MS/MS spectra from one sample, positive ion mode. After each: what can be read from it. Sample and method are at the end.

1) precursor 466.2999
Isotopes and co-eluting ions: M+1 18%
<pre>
466.3002:100% precursor
126.0224:67% C2H8NO3S+
341.2850:34% C24H37O+ loss of C2H7NO3S
323.2747:24% C24H35+ loss of C2H9NO4S
135.1172:12% C10H15+
149.1329:12% C11H17+
208.0652:9% C7H14NO4S+
177.1275:9% C12H17O+
95.0857:8% C7H11+
163.1487:8% C12H19+
121.1015:8% C9H13+
81.0702:7% C6H9+
109.1014:7% C8H13+
107.0857:6% C8H11+
</pre>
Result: The ion is C26H44NO4S+. It comes off at 276 s. Collision energy 30.

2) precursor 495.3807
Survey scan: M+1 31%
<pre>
414.3013:100% C26H40NO3+ loss of C2H11NO2
339.2693:20%
432.3118:19% C26H42NO4+ loss of C2H9NO
321.2585:11%
76.0395:9% C2H6NO2+
158.0819:6% C7H12NO3+
201.1641:6% C15H21+
215.1801:5% C16H23+
</pre>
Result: C28H51N2O5+; most likely C28H47NO5 as [M+NH4]+. No structure assigned. It comes off at 276 s. Collision energy 30.
Possible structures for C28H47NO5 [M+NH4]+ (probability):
- CCOC(=O)CNC(=O)CCC(C)C1CCC2C3CCC4CC(O)CCC4(C)C3CC(O)C12C: 6%
- CCOC(=O)CNC(=O)CCC(C)C1CCC2C3C(O)CC4CC(O)CCC4(C)C3CCC12C: 6%
- CCOC1CCC2(C)C(C1)CC(O)C1C2CCC2(C)C(C(C)CCC(=O)NCC(=O)O)CCC12 (in silico): 3%
- none of these: 85%

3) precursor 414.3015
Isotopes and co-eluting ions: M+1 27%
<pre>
414.3014:100% precursor
339.2692:35% C24H35O+ loss of C2H5NO2
76.0395:26% C2H6NO2+
321.2584:22% C24H33+ loss of C2H7NO3
201.1643:16% C15H21+
158.0817:15% C7H12NO3+
215.1800:14% C16H23+ loss of C10H17NO3
147.1173:9% C11H15+
135.1173:9% C10H15+
149.1331:8% C11H17+
107.0859:8% C8H11+
243.2117:7% C18H27+ loss of C8H13NO3
109.1014:7% C8H13+
161.1329:7% C12H17+
</pre>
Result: The ion is C26H40NO3+. It comes off at 277 s. Collision energy 30.

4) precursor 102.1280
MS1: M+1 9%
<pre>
102.1280:100% precursor
60.0811:39% C3H10N+ loss of C3H6
74.0965:10% C4H12N+ loss of C2H4
58.0656:4% C3H8N+ loss of C3H8
74.0602:2%
</pre>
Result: The ion is C6H16N+. Class: Organonitrogen compounds. It comes off at 277 s. Collision energy 30.

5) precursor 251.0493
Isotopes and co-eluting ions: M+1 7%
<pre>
205.0437:100% C10H9N2OS+ loss of CH2O2
206.0515:40% C10H10N2OS+•
163.0328:34% C8H7N2S+ loss of C3H4O3
223.0543:12% C10H11N2O2S+ loss of CO
251.0496:9% precursor
59.0495:8% C3H7O+ loss of C8H4N2O2S
</pre>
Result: C11H11N2O3S+; most likely C11H10N2O3S as [M+H]+. No structure assigned. It comes off at 278 s. Collision energy 30.

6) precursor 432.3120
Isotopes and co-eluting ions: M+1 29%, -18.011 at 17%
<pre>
414.3015:100% C26H40NO3+ loss of H2O
339.2691:30% C24H35O+ loss of C2H7NO3
76.0395:21% C2H6NO2+
321.2586:19% C24H33+ loss of C2H9NO4
201.1646:10% C15H21+
215.1805:9% C16H23+
158.0817:9% C7H12NO3+
432.3120:6% precursor
119.0860:6% C9H11+
135.1170:5% C10H15+
147.1173:5% C11H15+
161.1333:5% C12H17+
107.0858:5% C8H11+
109.1016:5% C8H13+
</pre>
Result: The ion is C26H42NO4+. It comes off at 278 s. Collision energy 30.

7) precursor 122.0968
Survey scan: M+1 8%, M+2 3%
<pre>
122.0968:100% precursor
79.0544:1% C6H7+ loss of C2H5N
107.0733:1% C7H9N+•
81.0700:1% C6H9+ loss of C2H3N
</pre>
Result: The ion is C8H12N+. It comes off at 279 s. Collision energy 30.

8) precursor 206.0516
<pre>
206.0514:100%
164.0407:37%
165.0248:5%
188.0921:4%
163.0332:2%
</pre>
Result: Unknown. It comes off at 279 s. Collision energy 30.

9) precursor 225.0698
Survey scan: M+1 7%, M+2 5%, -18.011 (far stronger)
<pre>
207.0593:100% C10H11N2OS+ loss of H2O
225.0701:51% precursor
181.0434:12% C8H9N2OS+ loss of C2H4O
165.0486:11% C8H9N2S+ loss of C2H4O2
179.0826:11% C9H11N2O2+ loss of CH2S
174.0799:8%
132.0688:7%
139.0331:7% C6H7N2S+ loss of C4H6O2
</pre>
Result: C10H13N2O2S+; most likely C10H12N2O2S as [M+H]+. No structure assigned. It comes off at 279 s. Collision energy 30.

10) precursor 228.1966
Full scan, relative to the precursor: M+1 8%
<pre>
175.1486:100% C13H19+ loss of 2 H2O + NH3
95.0858:98% C7H11+ loss of C6H15NO2
109.1014:81% C8H13+ loss of C5H13NO2
193.1590:67% C13H21O+ loss of H2O + NH3
83.0857:60% C6H11+ loss of C7H15NO2
81.0702:55% C6H9+ loss of C7H17NO2
97.1013:36% C7H13+ loss of C6H13NO2
141.0003:31%
228.1963:28% precursor
69.0700:26% C5H9+ loss of C8H17NO2
67.0544:23% C5H7+ loss of C8H19NO2
55.0545:23% C4H7+ loss of C9H19NO2
119.0858:11% C9H11+ loss of C4H15NO2
211.1693:10% C13H23O2+ loss of NH3
</pre>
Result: The ion is C13H26NO2+. It comes off at 280 s. Collision energy 30.

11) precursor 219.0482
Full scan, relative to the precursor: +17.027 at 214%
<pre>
219.0481:100% precursor
141.0008:91% C6H5O2S+ loss of C6H6
95.0494:64% C6H7O+ loss of C6H4OS
105.0451:18%
53.0390:16% C4H5+ loss of C8H6O2S
</pre>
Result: C12H11O2S+; most likely C12H10O2S as [M+H]+. No structure assigned. It comes off at 280 s. Collision energy 30.
Possible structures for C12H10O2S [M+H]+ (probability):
- Diphenylsulfone, O=S(=O)(c1ccccc1)c1ccccc1: 45%
- none of these: 55%

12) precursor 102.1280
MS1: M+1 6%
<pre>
102.1280:100% precursor
60.0812:37% C3H10N+ loss of C3H6
74.0966:11% C4H12N+ loss of C2H4
58.0656:5% C3H8N+ loss of C3H8
</pre>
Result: The ion is C6H16N+. It comes off at 281 s. Collision energy 30.

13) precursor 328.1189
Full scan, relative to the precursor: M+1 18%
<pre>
147.0445:100% C9H7O2+ loss of C9H11NO3
</pre>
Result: The ion is C18H18NO5+. It comes off at 281 s. Collision energy 30.

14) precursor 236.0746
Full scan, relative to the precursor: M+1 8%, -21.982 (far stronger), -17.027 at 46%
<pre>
219.0479:100% C12H11O2S+ loss of NH3
141.0014:12% C6H5O2S+ loss of C6H9N
</pre>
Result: [M+NH4]+ of C12H10O2S: Diphenylsulfone, O=S(=O)(c1ccccc1)c1ccccc1. It comes off at 281 s. Collision energy 30.
Possible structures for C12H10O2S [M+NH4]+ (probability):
- Diphenylsulfone, O=S(=O)(c1ccccc1)c1ccccc1: 95%
- none of these: 5%

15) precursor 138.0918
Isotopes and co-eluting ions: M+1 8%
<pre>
138.0918:100% precursor
110.0606:11% C6H8NO+ loss of C2H4
96.0447:4% C5H6NO+ loss of C3H6
123.0680:1% C7H9NO+•
109.0525:1% C6H7NO+•
125.8508:1%
</pre>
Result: C8H12NO+; most likely C8H11NO as [M+H]+. No structure assigned. It comes off at 281 s. Collision energy 30.

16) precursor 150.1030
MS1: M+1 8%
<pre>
150.1031:100% precursor
133.0764:29% C8H9N2+ loss of NH3
108.0810:12% C7H10N+ loss of CH2N2
106.0653:2% C7H8N+ loss of CH4N2
</pre>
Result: C8H12N3+; most likely C8H11N3 as [M+H]+. No structure assigned. It comes off at 282 s. Collision energy 30.
Possible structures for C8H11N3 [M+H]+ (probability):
- 2-(2-methylphenyl)guanidine, Cc1ccccc1N=C(N)N: 21%
- none of these: 79%

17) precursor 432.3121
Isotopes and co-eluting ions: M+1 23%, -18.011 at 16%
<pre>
414.3013:100% C26H40NO3+ loss of H2O
339.2682:23% C24H35O+ loss of C2H7NO3
76.0396:21% C2H6NO2+
321.2575:18% C24H33+ loss of C2H9NO4
201.1645:12% C15H21+
158.0823:11% C7H12NO3+
119.0860:10% C9H11+
197.1922:9%
215.1803:8% C16H23+
95.0862:7% C7H11+
81.0702:4% C6H9+
149.1333:4% C11H17+
107.0857:4% C8H11+
432.3116:4% precursor
</pre>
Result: The ion is C26H42NO4+. It comes off at 282 s. Collision energy 30.

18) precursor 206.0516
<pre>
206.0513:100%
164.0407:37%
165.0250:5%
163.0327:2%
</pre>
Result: No confident match or formula. It comes off at 283 s. Collision energy 30.

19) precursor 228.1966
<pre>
95.0859:100% C7H11+ loss of C6H15NO2
175.1488:65% C13H19+ loss of 2 H2O + NH3
109.1015:58% C8H13+ loss of C5H13NO2
83.0857:53% C6H11+ loss of C7H15NO2
193.1598:39% C13H21O+ loss of H2O + NH3
97.1016:33% C7H13+ loss of C6H13NO2
81.0700:32% C6H9+ loss of C7H17NO2
141.0010:30%
67.0546:24% C5H7+ loss of C8H19NO2
133.1017:22% C10H13+ loss of C3H13NO2
55.0546:18% C4H7+ loss of C9H19NO2
69.0702:17% C5H9+ loss of C8H17NO2
228.1974:16% precursor
119.0858:11% C9H11+ loss of C4H15NO2
</pre>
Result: The ion is C13H26NO2+. Class: Fatty Acyls. It comes off at 283 s. Collision energy 30.

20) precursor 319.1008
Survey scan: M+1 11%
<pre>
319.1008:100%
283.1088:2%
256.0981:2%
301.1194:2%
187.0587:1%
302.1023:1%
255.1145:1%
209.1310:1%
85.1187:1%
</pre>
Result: No confident match or formula. It comes off at 284 s. Collision energy 30.

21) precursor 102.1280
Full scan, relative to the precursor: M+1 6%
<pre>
102.1280:100% precursor
60.0811:39% C3H10N+ loss of C3H6
74.0965:11% C4H12N+ loss of C2H4
58.0655:4% C3H8N+ loss of C3H8
</pre>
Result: The ion is C6H16N+. Class: Organonitrogen compounds. It comes off at 284 s. Collision energy 30.

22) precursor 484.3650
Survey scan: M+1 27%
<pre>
413.3063:100% C27H41O3+ loss of H9NO3
431.3169:41% C27H43O4+ loss of 2 H2O + NH3
484.3636:8% precursor
</pre>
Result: CC(CCCC(CO)C(=O)O)C1CCC2C3C(O)CC4CC(O)CCC4(C)C3CC(O)C12C or a close isomer (C27H46O6, [M+NH4]+). It comes off at 284 s. Collision energy 30.
Possible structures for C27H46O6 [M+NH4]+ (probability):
- CC(CCC(O)C(C)C(=O)O)C1CCC2C3C(O)CC4CC(O)CCC4(C)C3CC(O)C12C: 24%
- CC(CCCC(CO)C(=O)O)C1CCC2C3C(O)CC4CC(O)CCC4(C)C3CC(O)C12C: 13%
- CC(CC(O)CC(C)C1CCC2C3C(O)CC4CC(O)CCC4(C)C3CC(O)C12C)C(=O)O: 4%
- CC(CCCC(C)C1CCC2C3C(O)CC4CC(O)C(O)CC4(C)C3CC(O)C12C)C(=O)O: 3%
- none of these: 56%

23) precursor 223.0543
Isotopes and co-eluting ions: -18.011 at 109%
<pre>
223.0542:100% precursor
163.0329:26% C8H7N2S+ loss of C2H4O2
181.0433:18% C8H9N2OS+ loss of C2H2O
205.0441:13% C10H9N2OS+ loss of H2O
190.0743:7% C10H10N2O2+•
148.0632:6% C8H8N2O+•
147.0555:6% C8H7N2O+ loss of C2H4OS
139.0328:6% C6H7N2S+ loss of C4H4O2
153.0481:5% C7H9N2S+ loss of C3H2O2
189.0665:4% C10H9N2O2+ loss of H2S
206.0504:3%
164.0169:2% C8H6NOS+ loss of C2H5NO
195.0583:2% C9H11N2OS+ loss of CO
151.0870:2% C8H11N2O+ loss of C2OS
</pre>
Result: C10H11N2O2S+; most likely C10H10N2O2S as [M+H]+. No structure assigned. It comes off at 285 s. Collision energy 30.
Possible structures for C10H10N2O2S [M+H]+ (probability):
- N-(3-oxo-4H-1,4-benzothiazin-6-yl)acetamide, CC(=O)Nc1ccc2c(c1)NC(=O)CS2: 17%
- CC(=O)Nc1ccc2c(c1)SCC(=O)N2 (in silico): 8%
- none of these: 75%

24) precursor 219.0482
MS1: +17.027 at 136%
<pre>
141.0009:100% C6H5O2S+ loss of C6H6
219.0480:94% precursor
95.0494:66% C6H7O+ loss of C6H4OS
105.0450:20%
53.0391:14% C4H5+ loss of C8H6O2S
</pre>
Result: C12H11O2S+; most likely C12H10O2S as [M+H]+. No structure assigned. It comes off at 285 s. Collision energy 30.
Possible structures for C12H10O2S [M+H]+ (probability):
- Diphenylsulfone, O=S(=O)(c1ccccc1)c1ccccc1: 45%
- none of these: 55%

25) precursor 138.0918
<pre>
138.0918:100% precursor
110.0602:10% C6H8NO+ loss of C2H4
123.0679:2% C7H9NO+•
</pre>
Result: C8H12NO+; most likely C8H11NO as [M+H]+. No structure assigned. It comes off at 285 s. Collision energy 30.
Possible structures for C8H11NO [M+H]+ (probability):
- p-phenetidine, CCOc1ccc(N)cc1: 10%
- o-phenetidine, CCOc1ccccc1N: 9%
- 3-ethoxyaniline, CCOc1cccc(N)c1: 3%
- none of these: 78%

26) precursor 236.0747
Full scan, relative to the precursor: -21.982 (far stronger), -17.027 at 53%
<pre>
219.0483:100% C12H11O2S+ loss of NH3
141.0008:28% C6H5O2S+ loss of C6H9N
199.7882:9%
</pre>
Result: The ion is C12H14NO2S+. It comes off at 285 s. Collision energy 30.

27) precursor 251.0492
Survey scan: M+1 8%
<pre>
205.0436:100% C10H9N2OS+ loss of CH2O2
206.0515:39% C10H10N2OS+•
163.0328:39% C8H7N2S+ loss of C3H4O3
59.0495:12% C3H7O+ loss of C8H4N2O2S
223.0538:10% C10H11N2O2S+ loss of CO
251.0479:9% precursor
</pre>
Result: C11H11N2O3S+; most likely C11H10N2O3S as [M+H]+. No structure assigned. It comes off at 285 s. Collision energy 30.

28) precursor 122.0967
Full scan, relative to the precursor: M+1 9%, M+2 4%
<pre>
122.0967:100% precursor
79.0545:1% C6H7+ loss of C2H5N
81.0701:1% C6H9+ loss of C2H3N
107.0734:1% C7H9N+•
</pre>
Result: The ion is C8H12N+. It comes off at 286 s. Collision energy 30.

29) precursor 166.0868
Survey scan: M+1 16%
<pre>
166.0864:100% precursor
120.0811:32% C8H10N+ loss of CH2O2
124.0872:13%
96.0446:13% C5H6NO+ loss of C4H6O
</pre>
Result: C9H12NO2+; most likely C9H11NO2 as [M+H]+. No structure assigned. It comes off at 286 s. Collision energy 30.
Possible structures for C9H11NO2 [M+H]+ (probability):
- Phenylalanine, NC(Cc1ccccc1)C(=O)O: 47%
- 2,3,5,6-tetrahydro-1H-indole-2-carboxylic acid, O=C(O)C1CC2=CCCC=C2N1: 4%
- 2,3,4,5-tetrahydro-1H-indole-2-carboxylic acid, O=C(O)C1CC2=C(C=CCC2)N1: 3%
- none of these: 46%

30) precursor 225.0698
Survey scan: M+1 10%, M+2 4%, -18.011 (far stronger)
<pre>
207.0593:100% C10H11N2OS+ loss of H2O
225.0699:53% precursor
165.0486:14% C8H9N2S+ loss of C2H4O2
181.0436:12% C8H9N2OS+ loss of C2H4O
179.0819:10% C9H11N2O2+ loss of CH2S
174.0793:9%
132.0685:8%
139.0328:8% C6H7N2S+ loss of C4H6O2
</pre>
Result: C10H13N2O2S+; most likely C10H12N2O2S as [M+H]+. No structure assigned. Class: Benzothiazines. It comes off at 287 s. Collision energy 30.

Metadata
Species: Homo sapiens
Mass spectrometer: Thermo Q Exactive Plus Orbitrap
Study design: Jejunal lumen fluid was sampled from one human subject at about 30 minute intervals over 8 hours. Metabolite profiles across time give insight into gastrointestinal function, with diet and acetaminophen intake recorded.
Method: HILIC, positive mode
Time: time point 9
Material: jejunum lumen supernatant
Sample: factor: Time point 9
Project: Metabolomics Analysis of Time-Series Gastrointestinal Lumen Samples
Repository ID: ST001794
